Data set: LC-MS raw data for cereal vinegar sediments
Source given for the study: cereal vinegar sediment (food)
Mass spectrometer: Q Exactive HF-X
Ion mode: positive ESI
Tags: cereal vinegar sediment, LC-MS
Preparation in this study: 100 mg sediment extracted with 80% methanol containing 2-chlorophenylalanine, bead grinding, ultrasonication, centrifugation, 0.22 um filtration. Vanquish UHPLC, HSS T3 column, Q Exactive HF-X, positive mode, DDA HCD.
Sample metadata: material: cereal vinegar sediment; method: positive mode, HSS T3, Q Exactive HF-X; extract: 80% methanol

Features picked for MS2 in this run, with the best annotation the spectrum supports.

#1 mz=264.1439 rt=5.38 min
255.146 25
218.139 100 C10H20NO4+
200.129 25 C10H18NO3+
185.092 24
156.077 57
132.102 35 C6H14NO2+
110.072 26
97.029 33 C5H5O2+
87.045 21 C4H7O2+
86.097 42 C5H12N+
81.034 99 C5H5O+
73.029 25 C3H5O2+
72.082 27 C4H10N+
70.066 31 C4H8N+
-> Likely formula C11H21NO6 ([M+H]+, ion C11H22NO6+). Class: Carboxylic acids and derivatives. (p = 0.98)

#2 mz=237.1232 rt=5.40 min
237.124 100 C12H17N2O3+ (precursor)
219.113 22 C12H15N2O2+
219.077 9
192.102 9
192.066 73 C10H10NO3+
189.103 12 C11H13N2O+
164.071 28 C9H10NO2+
154.050 16 C7H8NO3+
142.050 26 C6H8NO3+
136.076 11 C8H10NO+
114.056 11 C5H8NO2+
109.029 31 C6H5O2+
84.045 10 C4H6NO+
81.034 9 C5H5O+
-> Ion formula C12H17N2O3+; adduct and structure open. (p = 1.00)

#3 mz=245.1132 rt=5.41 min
227.140 5
227.102 4
213.124 3
203.103 4 C8H15N2O4+
200.129 3
181.098 3
167.118 5 C9H15N2O+
130.087 4
116.071 4
113.035 13 C4H5N2O2+
86.097 5 C5H12N+
84.082 4 C5H10N+
72.082 4
70.066 100 C4H8N+
-> Ion formula C10H17N2O5+; adduct and structure open. May be an in-source fragment. (p = 1.00)

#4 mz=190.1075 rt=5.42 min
190.107 7 C8H16NO4+ (precursor)
162.055 7
148.097 20 C6H14NO3+
144.102 100 C7H14NO2+
130.087 3
102.092 37 C5H12NO+
85.066 18 C5H9O+
84.082 19 C5H10N+
60.045 5 C2H6NO+
-> Ion formula C8H16NO4+; adduct and structure open. (p = 1.00)

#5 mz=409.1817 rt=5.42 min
373.161 21 C16H25N2O8+
355.151 14 C16H23N2O7+
325.140 100 C15H21N2O6+
266.089 13 C9H16NO8+
247.132 6
230.139 14 C11H20NO4+
212.129 7 C11H18NO3+
212.056 13 C9H10NO5+
164.107 18 C10H14NO+
110.072 7
86.097 30 C5H12N+
81.034 6 C5H5O+
72.082 7 C4H10N+
70.066 9 C4H8N+
-> Likely formula C16H28N2O10 ([M+H]+, ion C16H29N2O10+). Class: Carboxylic acids and derivatives. (p = 0.96)

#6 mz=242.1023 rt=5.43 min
242.104 100 C11H16NO5+ (precursor)
225.087 12
224.092 48 C11H14NO4+
197.093 14
196.095 12
181.098 23
180.102 16 C10H14NO2+
156.078 13
151.087 26
110.072 12
86.097 23 C5H12N+
84.082 11 C5H10N+
72.082 21 C4H10N+
70.066 20 C4H8N+
-> Ion formula C11H16NO5+; adduct and structure open. (p = 0.95)

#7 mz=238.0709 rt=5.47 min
238.072 100 C11H12NO5+ (precursor)
220.098 10
211.108 12
210.077 11 C10H12NO4+
192.088 9
192.066 85 C10H10NO3+
182.082 17 C9H12NO3+
178.087 19
164.071 40 C9H10NO2+
142.050 19 C6H8NO3+
136.076 20 C8H10NO+
114.055 10 C5H8NO2+
109.029 21 C6H5O2+
84.045 10 C4H6NO+
-> Ion formula C11H12NO5+; adduct and structure open. (p = 0.99)

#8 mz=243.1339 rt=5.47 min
243.135 100 C11H19N2O4+ (precursor)
225.124 56 C11H17N2O3+
225.088 19
207.113 33 C11H15N2O2+
207.078 17
198.076 21 C9H12NO4+
197.093 17 C9H13N2O3+
181.098 48 C9H13N2O2+
165.103 73 C9H13N2O+
163.087 25 C9H11N2O+
151.087 58 C8H11N2O+
144.102 17 C7H14NO2+
139.087 17 C7H11N2O+
86.097 15 C5H12N+
-> Ion formula C11H19N2O4+; adduct and structure open. (p = 1.00)

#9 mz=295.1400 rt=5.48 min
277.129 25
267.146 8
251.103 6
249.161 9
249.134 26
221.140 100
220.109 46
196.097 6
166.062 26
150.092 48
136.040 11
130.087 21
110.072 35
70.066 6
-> Unknown.

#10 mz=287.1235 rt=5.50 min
287.126 35 C12H19N2O6+ (precursor)
269.150 42
269.114 62 C12H17N2O5+
242.082 17
227.103 100 C10H15N2O4+
209.093 42 C10H13N2O3+
191.082 27 C10H11N2O2+
179.082 17 C9H11N2O2+
144.102 49 C7H14NO2+
142.087 78 C7H12NO2+
97.029 16 C5H5O2+
86.097 20 C5H12N+
72.082 17 C4H10N+
70.066 23 C4H8N+
-> Ion formula C12H19N2O6+; adduct and structure open. (p = 0.97)

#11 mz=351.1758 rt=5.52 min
333.166 4
333.110 6
315.156 22 C14H23N2O6+
297.146 19 C14H21N2O5+
268.138 4
267.135 100 C13H19N2O4+
230.139 9 C11H20NO4+
201.124 6 C9H17N2O3+
189.124 14 C8H17N2O3+
164.107 12 C10H14NO+
154.050 15 C7H8NO3+
145.061 4
86.097 25 C5H12N+
70.066 7 C4H8N+
-> Likely formula C14H26N2O8 ([M+H]+, ion C14H27N2O8+). Class: Carboxylic acids and derivatives. (p = 0.98).
Possible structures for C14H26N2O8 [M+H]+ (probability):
- CC(C)CC(NCC(=O)C(O)C(O)C(O)CO)C(=O)NCC(=O)O (in silico), p=10%
- CC(C)CC(NC(C=O)C(O)C(O)C(O)CO)C(=O)NCC(=O)O (in silico), p=3%
- other, p=87%

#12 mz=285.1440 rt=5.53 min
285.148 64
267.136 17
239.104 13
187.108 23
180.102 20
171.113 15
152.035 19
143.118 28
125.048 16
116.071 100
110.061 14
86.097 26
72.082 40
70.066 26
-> Unassigned.

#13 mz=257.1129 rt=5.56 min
257.114 53 C11H17N2O5+ (precursor)
239.140 6
239.104 18 C11H15N2O4+
212.129 3
211.108 22 C10H15N2O3+
193.098 10 C10H13N2O2+
169.098 3
156.077 4
154.087 100 C8H12NO2+
126.092 3
110.072 4
86.097 4 C5H12N+
84.081 3
70.066 5 C4H8N+
-> Likely formula C11H16N2O5 ([M+H]+, ion C11H17N2O5+). (p = 0.86)

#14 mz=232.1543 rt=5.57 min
232.155 100 C11H22NO4+ (precursor)
215.082 1
214.144 17 C11H20NO3+
176.092 21 C7H14NO4+
172.133 1 C9H18NO2+
158.082 3 C7H12NO3+
130.123 1 C7H16NO+
100.113 5 C6H14N+
97.029 1 C5H5O2+
88.113 2 C5H14N+
86.097 1 C5H12N+
74.061 1 C3H8NO+
70.066 1 C4H8N+
58.037 1
-> Ion formula C11H22NO4+; adduct and structure open. (p = 0.99)

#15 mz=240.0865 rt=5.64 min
222.113 13
222.077 4 C11H12NO4+
194.118 5
194.082 39 C10H12NO3+
181.086 6 C10H13O3+
165.103 4
165.055 7 C9H9O3+
152.071 3
148.076 10 C9H10NO+
119.050 41 C8H7O+
97.077 4
84.045 3
76.040 100 C2H6NO2+
70.066 3
-> Ion formula C11H14NO5+; adduct and structure open. (p = 1.00)

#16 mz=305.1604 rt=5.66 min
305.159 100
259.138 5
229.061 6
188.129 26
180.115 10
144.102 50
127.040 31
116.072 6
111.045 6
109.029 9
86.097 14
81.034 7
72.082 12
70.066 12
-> No annotation.

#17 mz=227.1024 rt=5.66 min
227.104 26 C10H15N2O4+ (precursor)
211.108 5
210.096 2
209.093 59 C10H13N2O3+
183.113 8 C9H15N2O2+
181.098 66 C9H13N2O2+
116.071 14 C5H10NO2+
84.045 17 C4H6NO+
72.081 3
70.066 100 C4H8N+
-> Ion formula C10H15N2O4+; adduct and structure open. Class: Carboxylic acids and derivatives. (p = 1.00)

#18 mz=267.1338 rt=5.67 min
267.135 100 C13H19N2O4+ (precursor)
250.108 9 C13H16NO4+
249.124 8 C13H17N2O3+
224.092 8 C11H14NO4+
222.111 30
221.129 13 C12H17N2O2+
221.092 4
204.102 5
150.092 14 C9H12NO+
122.061 13 C7H8NO+
110.071 4
84.082 4 C5H10N+
81.034 61 C5H5O+
70.066 11 C4H8N+
-> Likely formula C13H18N2O4 ([M+H]+, ion C13H19N2O4+). (p = 0.95)

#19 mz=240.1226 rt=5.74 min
240.126 7 C12H18NO4+ (precursor)
222.113 5 C12H16NO3+
222.077 4
222.041 2
194.118 3
194.082 40 C10H12NO3+
192.066 2
165.055 7 C9H9O3+
148.076 10 C9H10NO+
147.044 2
129.066 5
119.050 42 C8H7O+
84.045 10 C4H6NO+
76.040 100 C2H6NO2+
-> Likely formula C12H17NO4 ([M+H]+, ion C12H18NO4+). (p = 0.87)

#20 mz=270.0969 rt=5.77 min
270.099 52 C12H16NO6+ (precursor)
252.124 38
252.087 46 C12H14NO5+
234.112 15
212.112 44
183.066 100 C9H11O4+
170.081 16 C8H12NO3+
156.078 22
137.071 21
110.072 18
86.097 17 C5H12N+
81.034 15 C5H5O+
72.082 17 C4H10N+
70.066 29 C4H8N+
-> Ion formula C12H16NO6+; adduct and structure open. This ion alone may not settle the call. (p = 0.90)

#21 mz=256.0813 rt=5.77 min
256.082 46 C11H14NO6+ (precursor)
238.109 13
238.072 16 C11H12NO5+
224.056 15 C10H10NO5+
192.066 100 C10H10NO3+
178.087 16 C10H12NO2+
168.066 26 C8H10NO3+
164.071 26 C9H10NO2+
155.071 12 C8H11O3+
150.055 25 C8H8NO2+
136.076 23 C8H10NO+
109.029 21 C6H5O2+
96.045 21 C5H6NO+
70.066 14 C4H8N+
-> Ion formula C11H14NO6+; adduct and structure open. (p = 1.00)

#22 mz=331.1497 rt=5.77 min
331.153 61 C14H23N2O7+ (precursor)
313.141 54 C14H21N2O6+
287.124 22 C12H19N2O6+
271.130 14 C12H19N2O5+
253.119 14 C12H17N2O4+
199.108 100 C9H15N2O3+
181.098 34 C9H13N2O2+
163.087 13 C9H11N2O+
157.134 17 C8H17N2O+
151.087 27 C8H11N2O+
139.087 12 C7H11N2O+
130.087 11 C6H12NO2+
86.097 19 C5H12N+
70.066 13 C4H8N+
-> Likely formula C14H22N2O7 ([M+H]+, ion C14H23N2O7+). (p = 0.96)

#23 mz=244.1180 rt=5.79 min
244.119 100 C11H18NO5+ (precursor)
226.146 14
226.108 62 C11H16NO4+
208.097 46 C11H14NO3+
203.014 34
198.093 24
196.097 36 C10H14NO3+
185.003 12
121.065 26 C8H9O+
112.076 30 C6H10NO+
100.076 56 C5H10NO+
97.029 16 C5H5O2+
86.097 12 C5H12N+
70.066 76 C4H8N+
-> Ion formula probably C11H18NO5+. (p = 0.84)

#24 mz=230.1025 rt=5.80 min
230.101 37 C10H16NO5+ (precursor)
212.092 81 C10H14NO4+
212.071 56
202.107 36
194.101 52
184.097 76 C9H14NO3+
166.087 39 C9H12NO2+
162.055 42 C9H8NO2+
152.091 63
144.102 37 C7H14NO2+
142.050 64 C6H8NO3+
102.056 41 C4H8NO2+
86.097 46 C5H12N+
70.066 100 C4H8N+
-> Likely formula C10H15NO5 ([M+H]+, ion C10H16NO5+). (p = 0.79)

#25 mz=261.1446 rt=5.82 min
215.139 6 C10H19N2O3+
166.059 55
165.055 32 C9H9O3+
158.118 9 C8H16NO2+
148.061 17 C5H10NO4+
148.048 21
147.045 13 C9H7O2+
124.048 20
123.045 21 C7H7O2+
120.053 10
119.050 8 C8H7O+
97.048 52
96.045 100 C5H6NO+
86.097 81 C5H12N+
-> Likely formula C11H20N2O5 ([M+H]+, ion C11H21N2O5+). (p = 0.98)

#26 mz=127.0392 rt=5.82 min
127.040 36 C6H7O3+ (precursor)
110.032 2
109.029 100 C6H5O2+
81.034 27 C5H5O+
53.039 5 C4H5+
-> Ion formula C6H7O3+; adduct and structure open. (p = 1.00)

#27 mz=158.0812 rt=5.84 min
158.082 100 C7H12NO3+ (precursor)
140.071 42 C7H10NO2+
130.087 2 C6H12NO2+
130.050 1
125.003 4
116.071 2
112.113 2
112.076 35 C6H10NO+
106.993 12
98.061 38 C5H8NO+
84.045 5 C4H6NO+
78.998 1
70.066 4 C4H8N+
-> Likely formula C7H11NO3 ([M+H]+, ion C7H12NO3+). (p = 0.94)

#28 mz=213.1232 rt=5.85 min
213.124 100 C10H17N2O3+ (precursor)
195.113 31 C10H15N2O2+
177.103 38 C10H13N2O+
165.103 3 C9H13N2O+
159.092 1
151.087 3 C8H11N2O+
149.108 7 C9H13N2+
147.092 2 C9H11N2+
135.092 19 C8H11N2+
123.092 8 C7H11N2+
86.097 3 C5H12N+
72.082 1
70.066 2 C4H8N+
61.029 1
-> Ion formula C10H17N2O3+; adduct and structure open. (p = 1.00)

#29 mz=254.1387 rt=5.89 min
254.140 100 C13H20NO4+ (precursor)
236.129 34 C13H18NO3+
236.093 10
218.118 39 C13H16NO2+
208.097 38 C11H14NO3+
167.071 81 C9H11O3+
162.092 11 C10H12NO+
140.107 79 C8H14NO+
126.092 35 C7H12NO+
123.092 12
114.092 12 C6H12NO+
100.076 19 C5H10NO+
88.076 22 C4H10NO+
70.066 10 C4H8N+
-> Ion formula C13H20NO4+; adduct and structure open. (p = 0.98)

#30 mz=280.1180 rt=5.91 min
280.120 43 C14H18NO5+ (precursor)
263.103 19
262.107 19
235.145 26
234.113 27 C13H16NO3+
203.082 12
182.082 17 C9H12NO3+
165.055 19 C9H9O3+
137.080 16
136.076 28 C8H10NO+
122.061 30 C7H8NO+
116.071 21 C5H10NO2+
72.082 100 C4H10N+
70.066 22 C4H8N+
-> Ion formula C14H18NO5+; adduct and structure open. (p = 1.00)

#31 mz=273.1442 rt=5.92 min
157.134 17 C8H17N2O+
156.139 17 C9H18NO+
156.078 4
144.102 7 C7H14NO2+
144.066 5 C6H10NO3+
130.087 100 C6H12NO2+
128.107 5 C7H14NO+
116.071 33 C5H10NO2+
110.072 6
86.097 16 C5H12N+
84.081 9 C5H10N+
84.045 8 C4H6NO+
72.082 14 C4H10N+
70.066 11 C4H8N+
-> Ion formula C12H21N2O5+; adduct and structure open. Class: Carboxylic acids and derivatives. (p = 1.00)

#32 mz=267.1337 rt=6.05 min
267.135 100 C13H19N2O4+ (precursor)
221.129 5 C12H17N2O2+
126.092 1
96.045 65 C5H6NO+
90.056 15 C3H8NO2+
88.040 14 C3H6NO2+
83.050 3 C5H7O+
57.071 3 C4H9+
55.055 2
-> Ion formula C13H19N2O4+; adduct and structure open. (p = 0.94)

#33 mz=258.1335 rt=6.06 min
258.134 10 C12H20NO5+ (precursor)
240.123 11 C12H18NO4+
222.113 12 C12H16NO3+
212.129 7 C11H18NO3+
196.134 72 C11H18NO2+
194.118 6 C11H16NO2+
178.123 100 C11H16NO+
161.096 9 C11H13O+
150.128 12 C10H16N+
143.058 10
133.032 17
122.060 7 C7H8NO+
98.097 15 C6H12N+
86.097 6 C5H12N+
-> Likely formula C12H19NO5 ([M+H]+, ion C12H20NO5+). (p = 0.86)
